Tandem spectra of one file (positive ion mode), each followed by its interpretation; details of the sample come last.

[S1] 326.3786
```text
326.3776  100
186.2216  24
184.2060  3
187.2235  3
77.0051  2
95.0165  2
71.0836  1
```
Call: [M]+ of C22H48N: Didecyl-dimethylammonium, CCCCCCCCCC[N+](C)(C)CCCCCCCCCC, or an isomer much like it. Retention 467 s.
Possible structures for C22H48N [M]+ (probability): Didecyl-dimethylammonium, CCCCCCCCCC[N+](C)(C)CCCCCCCCCC (0.95); something else (0.05)

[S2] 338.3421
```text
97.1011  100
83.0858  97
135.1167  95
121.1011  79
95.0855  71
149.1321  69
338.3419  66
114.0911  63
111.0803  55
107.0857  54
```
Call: The ion is C22H44NO+. Retention 581 s.

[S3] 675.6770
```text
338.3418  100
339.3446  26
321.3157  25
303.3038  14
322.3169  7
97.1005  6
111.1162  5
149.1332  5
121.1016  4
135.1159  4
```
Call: Assigned ions: 338.3418 C22H44NO+, 321.3157 C22H41O+, 303.3038 C22H39+, 97.1005 C7H13+. The ion is C44H87N2O2+. Retention 582 s.

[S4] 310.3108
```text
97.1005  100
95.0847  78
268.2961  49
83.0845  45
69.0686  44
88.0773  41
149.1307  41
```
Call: The ion is C20H40NO+. Retention 588 s.

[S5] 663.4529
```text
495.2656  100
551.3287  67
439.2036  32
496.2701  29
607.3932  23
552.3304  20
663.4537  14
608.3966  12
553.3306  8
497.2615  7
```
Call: C42H63O4P, seen as [M+H]+. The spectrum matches Tris(2,4-di-tert-butylphenyl)phosphate, CC(C)(C)c1cc(C(C)(C)C)ccc1OP(=O)(Oc1ccc(C(C)(C)C)cc1C(C)(C)C)Oc1ccc(C(C)(C)C)cc1C(C)(C)C (MSI level 2). Retention 700 s.

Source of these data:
Source: Homo sapiens
Acquired on: maXis
Material: blood plasma
Clinical group: HIV-, Lifetime MDD
Study: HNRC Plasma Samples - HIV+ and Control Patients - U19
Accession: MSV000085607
